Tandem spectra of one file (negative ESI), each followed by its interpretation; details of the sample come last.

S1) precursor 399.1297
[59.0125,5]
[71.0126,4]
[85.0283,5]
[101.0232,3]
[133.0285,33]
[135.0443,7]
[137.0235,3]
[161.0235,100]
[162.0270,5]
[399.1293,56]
C20H20FN4O2S- fits the precursor and fragments; [M-H]- of C20H21FN4O2S. Structure not assigned. Energy setting: 27.5.

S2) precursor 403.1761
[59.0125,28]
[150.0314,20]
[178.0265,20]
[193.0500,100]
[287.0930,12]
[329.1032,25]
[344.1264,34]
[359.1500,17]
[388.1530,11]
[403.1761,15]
Ion formula C22H27O7-; adduct and structure open. Energy setting: 27.5.
Fragment ions: 403.1761 C22H27O7- precursor | 388.1530 C21H24O7-• | 359.1500 C20H23O6- | 344.1264 C19H20O6-• | 329.1032 C18H17O6- | 287.0930 C16H15O5- | 193.0500 C10H9O4- | 178.0265 C9H6O4-•

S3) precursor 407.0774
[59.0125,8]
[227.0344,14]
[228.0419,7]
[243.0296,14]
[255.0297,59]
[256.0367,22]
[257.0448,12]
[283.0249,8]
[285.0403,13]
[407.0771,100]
Ion C22H15O8-, likely [M-H]- of C22H16O8; structure open. Likely class: Flavonoids. Energy setting: 27.5.
Fragment ions: 407.0771 C22H15O8- precursor | 285.0403 C15H9O6- | 257.0448 C14H9O5- | 243.0296 C13H7O5- | 227.0344 C13H7O4-

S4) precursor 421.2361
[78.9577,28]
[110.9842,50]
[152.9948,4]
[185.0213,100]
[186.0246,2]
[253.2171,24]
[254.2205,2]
Ion C20H38O7P-, likely [M-H]- of C20H39O7P; structure open. Likely class: Glycerophospholipids. Energy setting: 27.5.
Ranked candidates for C20H39O7P [M-H]-: 17% CCCCCCC=CCCCCCCCC(=O)OCC(O)COP(=O)(O)OC (in silico) | 83% none of these
Fragment ions: 253.2171 C16H29O2- | 185.0213 C4H10O6P-

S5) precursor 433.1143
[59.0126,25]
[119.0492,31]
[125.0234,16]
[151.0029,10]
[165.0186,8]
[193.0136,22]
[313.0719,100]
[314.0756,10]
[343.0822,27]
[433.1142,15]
[M-H]- of Hemiphloin (C21H22O10); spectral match. O=C1CC(c2ccc(O)cc2)Oc2cc(O)c(C3OC(CO)C(O)C(O)C3O)c(O)c21. Energy setting: 27.5.
Fragment ions: 433.1142 C21H21O10- precursor | 343.0822 C18H15O7- | 313.0719 C17H13O6- | 193.0136 C9H5O5- | 165.0186 C8H5O4-

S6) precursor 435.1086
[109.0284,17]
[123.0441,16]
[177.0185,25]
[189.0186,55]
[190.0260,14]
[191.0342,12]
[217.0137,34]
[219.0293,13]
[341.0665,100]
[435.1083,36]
Ion C24H19O8-, likely [M-H]- of C24H20O8; structure open. Likely class: Flavonoids. Energy setting: 27.5.
Ranked candidates for C24H20O8 [M-H]-: 9% O=C1CC(c2ccc(O)cc2)c2c(O)cc3c(c2O1)CC(O)C(c1ccc(O)c(O)c1)O3 (in silico) | 8% O=C1CC(c2ccc(O)cc2)c2c(cc(O)c3c2OC(c2ccc(O)c(O)c2)C(O)C3)O1 | 83% none of these
Fragment ions: 435.1083 C24H19O8- precursor | 341.0665 C18H13O7- | 219.0293 C11H7O5- | 191.0342 C10H7O4- | 177.0185 C9H5O4-

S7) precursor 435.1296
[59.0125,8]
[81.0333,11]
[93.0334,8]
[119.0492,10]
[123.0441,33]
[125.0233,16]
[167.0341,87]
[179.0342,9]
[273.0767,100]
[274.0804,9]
[M-H]-, C21H24O10, O=C(CCc1ccc(O)cc1)c1c(O)cc(O)cc1OC1OC(CO)C(O)C(O)C1O, Phloridzin [level 2] Regioisomers cannot be ruled out by MS2. Energy setting: 27.5.
Fragment ions: 273.0767 C15H13O5- | 179.0342 C9H7O4-

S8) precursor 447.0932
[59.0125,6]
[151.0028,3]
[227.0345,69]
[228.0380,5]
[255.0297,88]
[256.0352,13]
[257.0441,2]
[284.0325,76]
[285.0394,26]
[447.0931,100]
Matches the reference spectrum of Kaempferol-3-O-glucoside. Formula C21H20O11, ion [M-H]-, structure O=c1c(OC2OC(CO)C(O)C(O)C2O)c(-c2ccc(O)cc2)oc2cc(O)cc(O)c12. Isomers are not excluded. Class: Phenylpropanoids and polyketides > Flavonoids. Energy setting: 27.5.
Fragment ions: 447.0931 C21H19O11- precursor | 284.0325 C15H8O6-• | 227.0345 C13H7O4-

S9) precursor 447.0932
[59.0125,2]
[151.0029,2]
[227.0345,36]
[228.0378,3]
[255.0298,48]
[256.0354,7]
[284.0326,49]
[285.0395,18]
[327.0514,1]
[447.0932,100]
C21H20O11, seen as [M-H]-. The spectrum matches Kaempferol-3-O-glucoside, c1cc(O)ccc1-c1oc2cc(O)cc(O)c2c(=O)c1OC1OC(CO)C(O)C(O)C1O (MSI level 2). A positional isomer or stereoisomer could give the same spectrum. Energy setting: 27.5.
Fragment ions: 447.0932 C21H19O11- precursor | 284.0326 C15H8O6-• | 227.0345 C13H7O4-

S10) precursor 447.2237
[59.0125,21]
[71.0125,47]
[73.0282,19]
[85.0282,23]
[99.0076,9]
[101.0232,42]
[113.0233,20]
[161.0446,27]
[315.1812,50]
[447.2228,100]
[M-H]- of C21H36O10; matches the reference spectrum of CC1(C)C2CCC(COC3OC(COC4OCC(O)(CO)C4O)C(O)C(O)C3O)C1C2. No standard was run, so an isomer is possible. Energy setting: 27.5.
Fragment ions: 447.2228 C21H35O10- precursor | 315.1812 C16H27O6-

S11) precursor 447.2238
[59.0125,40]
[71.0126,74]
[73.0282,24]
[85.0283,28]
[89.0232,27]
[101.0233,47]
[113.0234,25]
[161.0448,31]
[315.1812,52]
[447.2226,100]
[M-H]- of C21H36O10; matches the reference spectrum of CC1(C)C2CCC(COC3OC(COC4OCC(O)(CO)C4O)C(O)C(O)C3O)C1C2. Isomers are not excluded. Class: Prenol lipids. Energy setting: 27.5.
Fragment ions: 447.2226 C21H35O10- precursor | 315.1812 C16H27O6- | 161.0448 C6H9O5-

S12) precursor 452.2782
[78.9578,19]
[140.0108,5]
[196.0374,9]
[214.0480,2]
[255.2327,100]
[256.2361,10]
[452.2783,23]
Fragments are those of a lysophosphatidylethanolamine. Mass fits LPE 16:0, C21H44NO7P, as [M-H]-. The spectrum gives chain length, not branching or attachment site. Energy setting: 27.5.
Fragment ions: 452.2783 C21H43NO7P- precursor | 255.2327 C16H31O2- | 196.0374 C5H11NO5P-

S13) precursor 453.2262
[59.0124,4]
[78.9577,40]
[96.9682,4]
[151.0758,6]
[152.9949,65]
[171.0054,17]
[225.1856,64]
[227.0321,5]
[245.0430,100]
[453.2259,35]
Fragments are those of a lysophosphatidylglycerol. Mass fits LPG 14:1, C20H39O9P, as [M-H]-. The chain is known only by its carbons and double bonds. Energy setting: 27.5.
Fragment ions: 453.2259 C20H38O9P- precursor | 245.0430 C6H14O8P- | 227.0321 C6H12O7P- | 225.1856 C14H25O2- | 151.0758 C9H11O2-

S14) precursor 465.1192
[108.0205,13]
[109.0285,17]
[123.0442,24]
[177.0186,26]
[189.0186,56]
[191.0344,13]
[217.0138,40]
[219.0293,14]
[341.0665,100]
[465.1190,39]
Ion C25H21O9-, likely [M-H]- of C25H22O9; structure open. Energy setting: 27.5.
Fragment ions: 465.1190 C25H21O9- precursor | 341.0665 C18H13O7- | 219.0293 C11H7O5- | 191.0344 C10H7O4- | 177.0186 C9H5O4-

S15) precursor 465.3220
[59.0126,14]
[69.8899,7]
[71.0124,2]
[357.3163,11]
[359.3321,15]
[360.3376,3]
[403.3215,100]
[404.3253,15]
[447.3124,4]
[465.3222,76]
Ion C27H45O6-, likely [M-H]- of C27H46O6; structure open. Energy setting: 27.5.
Fragment ions: 465.3222 C27H45O6- precursor | 447.3124 C27H43O5- | 403.3215 C26H43O3- | 359.3321 C25H43O- | 357.3163 C25H41O-

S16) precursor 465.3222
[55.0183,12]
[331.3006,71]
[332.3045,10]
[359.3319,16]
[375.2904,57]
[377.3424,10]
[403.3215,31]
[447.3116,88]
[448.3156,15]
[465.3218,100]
Ion C27H45O6-, likely [M-H]- of C27H46O6; structure open. Energy setting: 27.5.
Fragment ions: 465.3218 C27H45O6- precursor | 447.3116 C27H43O5- | 403.3215 C26H43O3- | 377.3424 C25H45O2- | 375.2904 C24H39O3- | 359.3319 C25H43O- | 331.3006 C23H39O- | 55.0183 C3H3O-

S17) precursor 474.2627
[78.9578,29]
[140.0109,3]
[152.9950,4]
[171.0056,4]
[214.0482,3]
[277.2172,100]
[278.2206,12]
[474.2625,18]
Fragments are those of a lysophosphatidylethanolamine. Mass fits LPE 18:3, C23H42NO7P, as [M-H]-. Energy setting: 27.5.
Fragment ions: 474.2625 C23H41NO7P- precursor | 277.2172 C18H29O2-

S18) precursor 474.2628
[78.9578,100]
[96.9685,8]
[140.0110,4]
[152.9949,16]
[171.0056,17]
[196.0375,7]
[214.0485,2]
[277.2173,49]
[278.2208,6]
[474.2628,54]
Level 3: LPE 18:3 | C23H42NO7P | [M-H]-. Energy setting: 27.5.
Fragment ions: 474.2628 C23H41NO7P- precursor | 277.2173 C18H29O2- | 196.0375 C5H11NO5P- | 171.0056 C3H8O6P-

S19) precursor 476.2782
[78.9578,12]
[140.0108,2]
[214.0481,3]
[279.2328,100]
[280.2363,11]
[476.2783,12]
Lipid: LPE 18:2 (C23H44NO7P, [M-H]-). Energy setting: 27.5.
Fragment ions: 476.2783 C23H43NO7P- precursor | 279.2328 C18H31O2-

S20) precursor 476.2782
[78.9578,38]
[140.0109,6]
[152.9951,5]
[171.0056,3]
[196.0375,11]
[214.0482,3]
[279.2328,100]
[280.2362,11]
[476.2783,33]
Level 3: LPE 18:2 | C23H44NO7P | [M-H]-. Energy setting: 27.5.
Fragment ions: 476.2783 C23H43NO7P- precursor | 279.2328 C18H31O2- | 196.0375 C5H11NO5P- | 152.9951 C3H6O5P-

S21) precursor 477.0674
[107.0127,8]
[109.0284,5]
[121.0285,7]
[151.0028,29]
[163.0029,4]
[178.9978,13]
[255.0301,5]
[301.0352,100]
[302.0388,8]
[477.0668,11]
[M-H]- of Quercetin-3-O-glucuronide (C21H18O13); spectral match. O=C(O)C1OC(Oc2c(-c3ccc(O)c(O)c3)oc3cc(O)cc(O)c3c2=O)C(O)C(O)C1O Regioisomers cannot be ruled out by MS2. Belongs to Phenylpropanoids and polyketides > Flavonoids. Energy setting: 27.5.
Fragment ions: 477.0668 C21H17O13- precursor | 301.0352 C15H9O7-

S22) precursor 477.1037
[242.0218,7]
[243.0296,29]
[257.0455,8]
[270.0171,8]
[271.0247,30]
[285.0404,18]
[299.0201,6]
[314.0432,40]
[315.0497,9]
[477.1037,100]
C22H22O12, seen as [M-H]-. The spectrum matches Isorhamnetin-3-O-glucoside, COc1cc(-c2oc3cc(O)cc(O)c3c(=O)c2OC2OC(CO)C(O)C(O)C2O)ccc1O (MSI level 2). Regioisomers cannot be ruled out by MS2. Energy setting: 27.5.
Fragment ions: 477.1037 C22H21O12- precursor | 314.0432 C16H10O7-• | 285.0404 C15H9O6- | 257.0455 C14H9O5- | 243.0296 C13H7O5-

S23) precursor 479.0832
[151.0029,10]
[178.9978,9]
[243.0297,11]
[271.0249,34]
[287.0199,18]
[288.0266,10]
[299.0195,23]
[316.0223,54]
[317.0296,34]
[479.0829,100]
Tentative: Myricetin-3-O-galactoside (C21H20O13, [M-H]-), O=c1c(OC2OC(CO)C(O)C(O)C2O)c(-c2cc(O)c(O)c(O)c2)oc2cc(O)cc(O)c12, or a close isomer. Energy setting: 27.5.
Fragment ions: 479.0829 C21H19O13- precursor | 317.0296 C15H9O8- | 316.0223 C15H8O8-• | 243.0297 C13H7O5-

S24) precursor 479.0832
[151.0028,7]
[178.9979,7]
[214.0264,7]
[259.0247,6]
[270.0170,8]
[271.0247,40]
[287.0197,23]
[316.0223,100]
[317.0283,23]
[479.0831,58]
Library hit: Myricetin-3-O-galactoside; C21H20O13; [M-H]-; O=c1c(OC2OC(CO)C(O)C(O)C2O)c(-c2cc(O)c(O)c(O)c2)oc2cc(O)cc(O)c12. Isomers are not excluded. Energy setting: 27.5.
Fragment ions: 479.0831 C21H19O13- precursor | 316.0223 C15H8O8-• | 259.0247 C13H7O6-

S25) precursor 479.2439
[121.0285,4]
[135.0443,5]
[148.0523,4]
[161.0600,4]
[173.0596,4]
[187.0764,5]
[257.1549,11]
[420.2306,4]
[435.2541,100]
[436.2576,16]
Ion C29H35O6-, likely [M-H]- of C29H36O6; structure open. Energy setting: 27.5.
Fragment ions: 435.2541 C28H35O4- | 257.1549 C17H21O2- | 187.0764 C12H11O2-

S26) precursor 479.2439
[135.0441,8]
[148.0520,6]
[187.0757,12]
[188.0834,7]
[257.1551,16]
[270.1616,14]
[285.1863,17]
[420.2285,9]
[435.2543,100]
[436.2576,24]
Ion C29H35O6-, likely [M-H]- of C29H36O6; structure open. Energy setting: 27.5.
Fragment ions: 435.2543 C28H35O4- | 285.1863 C19H25O2- | 257.1551 C17H21O2- | 187.0757 C12H11O2-

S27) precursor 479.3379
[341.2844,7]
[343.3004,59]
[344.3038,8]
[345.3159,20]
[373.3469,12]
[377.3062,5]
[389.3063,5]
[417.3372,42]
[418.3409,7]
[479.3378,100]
Ion C28H47O6-, likely [M-H]- of C28H48O6; structure open. Energy setting: 27.5.
Fragment ions: 479.3378 C28H47O6- precursor | 417.3372 C27H45O3- | 389.3063 C25H41O3- | 377.3062 C24H41O3- | 373.3469 C26H45O- | 345.3159 C24H41O- | 343.3004 C24H39O- | 341.2844 C24H37O-

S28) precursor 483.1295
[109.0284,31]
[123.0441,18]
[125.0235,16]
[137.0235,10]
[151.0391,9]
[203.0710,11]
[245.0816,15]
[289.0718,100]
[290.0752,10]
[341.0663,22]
Ion C25H23O10-, likely [M-H]- of C25H24O10; structure open. Energy setting: 27.5.
Fragment ions: 341.0663 C18H13O7- | 289.0718 C15H13O6- | 245.0816 C14H13O4- | 203.0710 C12H11O3-

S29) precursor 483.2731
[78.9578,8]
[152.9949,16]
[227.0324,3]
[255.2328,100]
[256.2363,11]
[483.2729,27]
lysophosphatidylglycerol; LPG 16:0; C22H45O9P; [M-H]-. The spectrum gives chain length, not branching or attachment site. Energy setting: 27.5.
Fragment ions: 483.2729 C22H44O9P- precursor | 255.2328 C16H31O2-

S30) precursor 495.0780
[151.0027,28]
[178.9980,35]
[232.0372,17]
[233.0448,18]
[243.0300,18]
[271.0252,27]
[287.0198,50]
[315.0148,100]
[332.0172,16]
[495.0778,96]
Ion C21H19O14-, likely [M-H]- of C21H20O14; structure open. Energy setting: 27.5.
Fragment ions: 495.0778 C21H19O14- precursor | 332.0172 C15H8O9-• | 243.0300 C13H7O5- | 233.0448 C12H9O5- | 232.0372 C12H8O5-•

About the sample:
Species named by the depositors: Cinnamomum camphora
MS platform: Q Exactive
Data set: Reference metabolome of Cinnamomum camphora, several tissues, redundant spectra removed
